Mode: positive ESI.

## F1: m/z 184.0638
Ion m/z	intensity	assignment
60.0811	11	C3H10N+ (loss of C2H4O4S)
86.0966	9	C5H12N+ (loss of H2O4S)
104.1071	100	C5H14NO+ (loss of SO3)
124.9996	3
184.0634	67	C5H14NO4S+ (precursor)
Call: Ion formula C5H14NO4S+; adduct and structure open. Likely class: Organic sulfuric acids and derivatives. (p = 1.00). Eluted at 1.4 min.

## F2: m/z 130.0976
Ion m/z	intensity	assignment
56.0499	3
60.0560	5
70.0654	100	C4H8N+ (loss of CH4N2O)
71.0494	9	C4H7O+ (loss of CH5N3)
84.0446	15	C4H6NO+ (loss of CH6N2)
84.0810	57
112.0871	19	C5H10N3+ (loss of H2O)
130.0977	11	C5H12N3O+ (precursor)
Call: Ion formula C5H12N3O+; adduct and structure open. (p = 0.98). Eluted at 1.5 min.
Structure candidates for C5H11N3O [M+H]+, most likely first: 4-guanidinobutanal, N=C(N)NCCCC=O 24% | 2-hydroxypyrrolidine-1-carboximidamide, N=C(N)N1CCCC1O 4% | not listed 72%

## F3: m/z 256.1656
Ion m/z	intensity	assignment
84.9601	1
95.0607	6	C5H7N2+ (loss of C7H15NO3)
107.0606	9	C6H7N2+ (loss of C6H15NO3)
120.0817	1	C8H10N+ (loss of C4H12N2O3)
133.0767	11	C8H9N2+ (loss of C4H13NO3)
135.0553	3	C7H7N2O+ (loss of C5H15NO2)
151.0864	16	C8H11N2O+ (loss of C4H11NO2)
175.0859	3	C10H11N2O+ (loss of C2H11NO2)
193.0974	14	C10H13N2O2+ (loss of C2H9NO)
211.1083	15	C10H15N2O3+ (loss of C2H7N)
256.1658	100	C12H22N3O3+ (precursor)
Call: Ion formula C12H22N3O3+; adduct and structure open. (p = 0.97). Eluted at 4.1 min.

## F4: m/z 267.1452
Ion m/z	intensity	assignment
55.0298	1	C2H3N2+
60.0561	9
72.0809	20	C4H10N+ (loss of C8H9N3O3)
97.0760	7	C5H9N2+ (loss of C7H10N2O3)
114.1027	21	C5H12N3+ (loss of C7H7NO3)
166.0500	22	C8H8NO3+ (loss of C4H11N3)
187.2211	1
190.0867	1	C11H12NO2+ (loss of CH7N3O)
208.0969	17	C11H14NO3+ (loss of CH5N3)
215.0824	2
232.1086	2	C12H14N3O2+ (loss of H2O + NH3)
249.1348	2	C12H17N4O2+ (loss of H2O)
267.1453	100	C12H19N4O3+ (precursor)
Call: Ion C12H19N4O3+, likely [M+H]+ of C12H18N4O3; structure open. Likely class: Benzene and substituted derivatives. (p = 0.96). Eluted at 4.6 min.

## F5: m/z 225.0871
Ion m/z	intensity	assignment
89.0305	4
95.0493	6	C6H7O+ (loss of C4H6N2O3)
124.8929	5
136.0396	32	C7H6NO2+ (loss of C3H7NO2)
153.0182	8	C7H5O4+ (loss of C3H8N2)
166.0501	100	C8H8NO3+ (loss of C2H5NO)
174.8235	5
187.1829	5
190.0500	6	C10H8NO3+ (loss of H2O + NH3)
207.0767	60	C10H11N2O3+ (loss of H2O)
225.0871	27	C10H13N2O4+ (precursor)
Call: Ion C10H13N2O4+, likely [M+H]+ of C10H12N2O4; structure open. (p = 0.97). Eluted at 4.6 min.
Structure candidates for C10H12N2O4 [M+H]+, most likely first: NC(=O)CCNc1cc(C(=O)O)ccc1O (in silico) 13% | not listed 87%

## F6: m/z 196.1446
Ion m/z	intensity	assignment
72.9376	5
90.9480	5
91.0547	2
93.0700	4
109.0762	64	C6H9N2+ (loss of C4H9NO)
113.9638	12
131.9743	8
139.0704	5
151.0868	100	C8H11N2O+ (loss of C2H7N)
178.1345	4
196.1454	56	C10H18N3O+ (precursor)
Call: Ion formula C10H18N3O+; adduct and structure open. (p = 0.98). Eluted at 5.1 min.

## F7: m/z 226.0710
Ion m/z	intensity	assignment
68.9994	4
69.0369	4
153.0393	5
163.8274	4
163.8431	4
166.0502	100	C8H8NO3+ (loss of C2H4O2)
208.0606	16	C10H10NO4+ (loss of H2O)
226.0710	17	C10H12NO5+ (precursor)
Call: Ion C10H12NO5+, likely [M+H]+ of C10H11NO5; structure open. Likely class: Carboxylic acids and derivatives. (p = 0.99). Eluted at 5.3 min.
Structure candidates for C10H11NO5 [M+H]+, most likely first: O=C(O)CCNc1cc(C(=O)O)ccc1O (in silico) 20% | not listed 80%

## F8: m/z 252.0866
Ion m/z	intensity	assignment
55.0183	5	C3H3O+ (loss of C9H11NO4)
71.0495	2	C4H7O+ (loss of C8H7NO4)
84.9602	2
118.0649	1
136.0394	6	C7H6NO2+ (loss of C5H8O3)
142.0658	1
146.0606	3	C9H8NO+ (loss of C3H6O4)
160.0765	2
162.0555	5	C9H8NO2+ (loss of C3H6O3)
164.0330	1
174.0549	10	C10H8NO2+ (loss of C2H6O3)
178.0506	2
188.0710	2	C11H10NO2+ (loss of CH2O2 + H2O)
190.0504	2	C10H8NO3+ (loss of C2H6O2)
204.0863	1
206.0808	3	C11H12NO3+ (loss of CH2O2)
210.8211	1
210.9523	1
216.0659	2
224.0903	1
234.0762	48	C12H12NO4+ (loss of H2O)
252.0869	100	C12H14NO5+ (precursor)
Call: Ion formula C12H14NO5+; adduct and structure open. (p = 1.00). Eluted at 5.5 min.

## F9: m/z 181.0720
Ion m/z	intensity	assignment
90.8882	3
92.0170	3
124.0503	27	C5H6N3O+ (loss of C2H3NO)
135.0439	4
142.0615	4	C5H8N3O2+ (loss of C2HN)
163.0388	18	C7H5N3O2+•
181.0723	100	C7H9N4O2+ (precursor)
Call: Ion C7H9N4O2+, likely [M+H]+ of C7H8N4O2; structure open. (p = 0.97). Eluted at 5.7 min.
Structure candidates for C7H8N4O2 [M+H]+, most likely first: Theophylline, Cn1c(=O)c2[nH]cnc2n(C)c1=O 46% | 1,9-dimethyl-7H-purine-6,8-dione, Cn1cnc2c([nH]c(=O)n2C)c1=O 5% | Paraxanthine, Cn1c(O)nc2ncn(C)c2c1=O 5% | 1,7-dimethyl-9H-purine-6,8-dione, Cn1cnc2[nH]c(=O)n(C)c2c1=O 4% | 5,6-dimethyl-1H-imidazo[4,5-d]pyridazine-4,7-dione, Cn1c(=O)c2nc[nH]c2c(=O)n1C 3% | not listed 37%

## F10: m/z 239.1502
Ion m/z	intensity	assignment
70.0654	6	C4H8N+ (loss of C7H11N3O2)
108.0444	3
119.0607	10	C7H7N2+ (loss of C4H12N2O2)
134.0966	83	C9H12N+ (loss of C2H7N3O2)
161.1074	14	C10H13N2+ (loss of CH6N2O2)
162.0912	6	C10H12NO+ (loss of CH7N3O)
179.1179	5	C10H15N2O+ (loss of CH4N2O)
204.1137	12	C11H14N3O+ (loss of H2O + NH3)
221.1402	27
239.1504	100	C11H19N4O2+ (precursor)
Call: Ion formula C11H19N4O2+; adduct and structure open. (p = 0.93). Eluted at 5.7 min.

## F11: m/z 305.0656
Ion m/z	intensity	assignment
53.0028	4	C3HO+
63.9648	4
68.9976	5	C3HO2+
84.9837	4
131.0959	5
133.0289	10	C8H5O2+ (loss of C7H8O5)
139.0391	100	C7H7O3+ (loss of C8H6O4)
151.0388	5	C8H7O3+ (loss of C7H6O4)
179.0345	8	C9H7O4+ (loss of C6H6O3)
305.0657	23	C15H13O7+ (precursor)
Call: Ion C15H13O7+, likely [M+H]+ of C15H12O7; structure open. (p = 0.96). Eluted at 6.0 min.
Structure candidates for C15H12O7 [M+H]+, most likely first: 5,7-dihydroxy-2-(3,4,5-trihydroxyphenyl)-4H-chromen-3-one, O=C1Cc2c(O)cc(O)cc2OC1c1cc(O)c(O)c(O)c1 (in silico) 17% | O=C(O)C=CC1=CC(=O)OC2Cc3c(O)cc(O)cc3OC12 8% | 2-(3,4,5-trihydroxyphenyl)-2H-chromene-3,6,8-triol, OC1=Cc2cc(O)cc(O)c2OC1c1cc(O)c(O)c(O)c1 3% | not listed 72%

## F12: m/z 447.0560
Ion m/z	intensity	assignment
58.8916	6
70.9880	6
127.0391	8	C6H7O3+
231.0290	27	C12H7O5+
255.0989	7
259.0237	27	C13H7O6+ (loss of C7H8O6)
277.0349	100	C13H9O7+ (loss of C7H6O5)
292.6857	7
303.0144	39
447.0564	30	C20H15O12+ (precursor)
Call: Ion formula C20H15O12+; adduct and structure open. Likely class: Tannins. (p = 0.99). Eluted at 6.4 min.

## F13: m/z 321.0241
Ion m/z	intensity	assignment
104.0991	2
147.0428	2
157.0287	3
173.0229	3
175.0392	7	C10H7O3+ (loss of C4H2O6)
191.0341	5	C10H7O4+ (loss of C4H2O5)
201.0187	12
203.0340	5	C11H7O4+ (loss of C3H2O5)
219.0305	2
229.0136	11
231.0284	10	C12H7O5+ (loss of C2H2O4)
247.0241	10	C12H7O6+ (loss of C2H2O3)
257.0084	18
259.0238	11	C13H7O6+ (loss of CH2O3)
275.0189	11	C13H7O7+ (loss of CH2O2)
277.0342	38	C13H9O7+ (loss of CO2)
285.0033	3
303.0136	100
308.6643	2
321.0231	36	C14H9O9+ (precursor)
Call: Ion formula C14H9O9+; adduct and structure open. (p = 1.00). Eluted at 6.4 min.

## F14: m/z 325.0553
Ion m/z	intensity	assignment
55.9953	3
65.0219	3
85.0285	4	C4H5O2+
123.0081	4
149.0245	5	C8H5O3+ (loss of C6H8O6)
150.8861	4
165.0183	47	C8H5O4+ (loss of C6H8O5)
177.0186	14	C9H5O4+ (loss of C5H8O5)
183.0292	21	C8H7O5+ (loss of C6H6O4)
191.0343	19	C10H7O4+ (loss of C4H6O5)
214.8757	4
215.0339	25	C12H7O4+ (loss of C2H6O5)
243.0284	5	C13H7O5+ (loss of CH6O4)
261.0406	23	C13H9O6+ (loss of CH2O2 + H2O)
289.0345	23	C14H9O7+ (loss of 2 H2O)
307.0454	100	C14H11O8+ (loss of H2O)
325.0563	85	C14H13O9+ (precursor)
Call: Ion formula probably C14H13O9+. (p = 0.88). Eluted at 6.6 min.

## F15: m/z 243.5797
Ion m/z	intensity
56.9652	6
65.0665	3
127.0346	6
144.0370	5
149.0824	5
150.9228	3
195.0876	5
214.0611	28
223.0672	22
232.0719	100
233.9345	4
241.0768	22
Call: No confident match or formula. Eluted at 7.0 min.

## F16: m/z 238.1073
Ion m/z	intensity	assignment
72.0444	3	C3H6NO+ (loss of C9H10O3)
91.0541	2	C7H7+ (loss of C5H9NO4)
119.0492	7	C8H7O+ (loss of C4H9NO3)
139.0391	2	C7H7O3+ (loss of C5H9NO)
147.0440	22	C9H7O2+ (loss of C3H9NO2)
165.0546	3	C9H9O3+ (loss of C3H7NO)
167.0708	2	C9H11O3+ (loss of C3H5NO)
175.0392	13	C10H7O3+ (loss of C2H9NO)
193.0500	2	C10H9O4+ (loss of C2H7N)
213.1719	1
238.1075	100	C12H16NO4+ (precursor)
Call: Ion formula C12H16NO4+; adduct and structure open. (p = 0.99). Eluted at 7.8 min.

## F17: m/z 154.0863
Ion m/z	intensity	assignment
53.0391	2
58.9608	6
68.0497	40	C4H6N+ (loss of C4H6O2)
71.9403	1
71.9521	11
80.0497	24	C5H6N+ (loss of C3H6O2)
84.9597	10
93.0574	3
96.0450	2
96.0809	45	C6H10N+ (loss of C2H2O2)
98.0603	2
99.9872	2
108.0446	45	C6H6NO+ (loss of C2H6O)
108.0809	49	C7H10N+ (loss of CH2O2)
110.0605	1
117.9977	2
120.9813	2
124.0759	5	C7H10NO+ (loss of CH2O)
126.0552	6	C6H8NO2+ (loss of C2H4)
130.9820	9
136.0759	67	C8H10NO+ (loss of H2O)
154.0864	100	C8H12NO2+ (precursor)
Call: Ion C8H12NO2+, likely [M+H]+ of C8H11NO2; structure open. (p = 0.99). Eluted at 9.1 min.
Structure candidates for C8H11NO2 [M+H]+, most likely first: CCn1cccc1C(=O)CO (in silico) 18% | not listed 82%

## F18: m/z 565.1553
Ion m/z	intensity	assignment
121.0286	20	C7H5O2+
128.1434	7
267.9575	6
294.0529	6
295.0602	35	C17H11O5+
307.0597	21	C18H11O5+
308.0662	8
321.0765	23	C19H13O5+
322.0855	8
325.0705	22	C18H13O6+
335.0928	7	C20H15O5+
337.0718	8	C19H13O6+
379.0827	8
397.0937	10
415.1049	7
421.0881	7
427.1032	10	C22H19O9+ (loss of C4H10O5)
445.1140	20	C22H21O10+ (loss of C4H8O4)
457.1123	22	C23H21O10+ (loss of C3H8O4)
458.0178	6
469.1148	27	C24H21O10+ (loss of C2H8O4)
481.1129	13	C25H21O10+ (loss of CH8O4)
493.1105	25
499.1217	21
511.1275	20
529.1340	36	C26H25O12+ (loss of 2 H2O)
547.1465	97	C26H27O13+ (loss of H2O)
565.1555	100	C26H29O14+ (precursor)
Call: Formula C26H28O14, ion [M+H]+. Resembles Schaftoside (O=c1cc(-c2ccc(O)cc2)oc2c(C3OCC(O)C(O)C3O)c(O)c(C3OC(CO)C(O)C(O)C3O)c(O)c12) but not peak for peak; possibly an isomer. Eluted at 9.4 min.

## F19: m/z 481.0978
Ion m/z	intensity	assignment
61.0288	12	C2H5O2+
153.0185	13	C7H5O4+
217.0499	3	C12H9O4+
245.0435	5
273.0390	3	C14H9O6+
319.0452	100	C15H11O8+ (loss of C6H10O5)
481.0932	3	C21H21O13+ (precursor)
Call: [M+H]+ of Myricetin-3-O-galactoside (C21H20O13); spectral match. O=c1c(OC2OC(CO)C(O)C(O)C2O)c(-c2cc(O)c(O)c(O)c2)oc2cc(O)cc(O)c12 No standard was run, so an isomer is possible. Eluted at 9.8 min.

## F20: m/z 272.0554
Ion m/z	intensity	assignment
115.0544	4	C9H7+ (loss of C5H3NO5)
142.0654	11	C10H8N+ (loss of C4H2O5)
154.0647	4
170.0604	47	C11H8NO+ (loss of C3H2O4)
198.0555	20	C12H8NO2+ (loss of C2H2O3)
199.0626	2
216.0660	2
254.0451	100	C14H8NO4+ (loss of H2O)
272.0559	56	C14H10NO5+ (precursor)
Call: Ion formula C14H10NO5+; adduct and structure open. (p = 1.00). Eluted at 11.2 min.

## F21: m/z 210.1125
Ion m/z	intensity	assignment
57.0703	39	C4H9+ (loss of C7H7NO3)
65.0390	2
92.0497	3
110.0601	24	C6H8NO+ (loss of C5H8O2)
111.0441	3
136.0394	13	C7H6NO2+ (loss of C4H10O)
154.0501	100	C7H8NO3+ (loss of C4H8)
176.9813	8
186.9658	13
210.1126	69	C11H16NO3+ (precursor)
Call: Ion C11H16NO3+, likely [M+H]+ of C11H15NO3; structure open. Likely class: Benzene and substituted derivatives. (p = 0.98). Eluted at 12.6 min.

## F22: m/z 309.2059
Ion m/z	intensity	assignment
55.0183	5	C3H3O+
55.0546	10	C4H7+
57.0338	5	C3H5O+
67.0547	9	C5H7+
69.0702	3
79.0543	16	C6H7+
81.0700	17	C6H9+
91.0544	26	C7H7+
93.0701	6	C7H9+
95.0498	3
105.0702	31	C8H9+
107.0494	4	C7H7O+
107.0857	4
109.0649	5	C7H9O+
117.0697	11	C9H9+ (loss of C9H20O4)
119.0857	33	C9H11+ (loss of C9H18O4)
125.0960	5	C8H13O+ (loss of C10H16O3)
128.0621	11	C10H8+•
131.0858	100	C10H11+ (loss of C8H18O4)
133.1012	6	C10H13+ (loss of C8H16O4)
143.0858	19	C11H11+ (loss of C7H18O4)
147.0802	5	C10H11O+ (loss of C8H18O3)
161.0962	73	C11H13O+ (loss of C7H16O3)
189.1122	11	C9H17O4+ (loss of C9H12)
242.0057	3
255.1725	4
273.1849	36	C18H25O2+ (loss of 2 H2O)
291.1957	79	C18H27O3+ (loss of H2O)
Call: Ion formula C18H29O4+; adduct and structure open. (p = 1.00). Eluted at 16.8 min.

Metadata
Species: Camellia sinensis
Instrument: Thermo Q-Exactive Focus
This injection: material: dark tea leaves; time: 2 years storage; treatment: Tian-jian tea; factory: China Tea (Hunan) Anhua 1st Factory Co. Ltd
Title: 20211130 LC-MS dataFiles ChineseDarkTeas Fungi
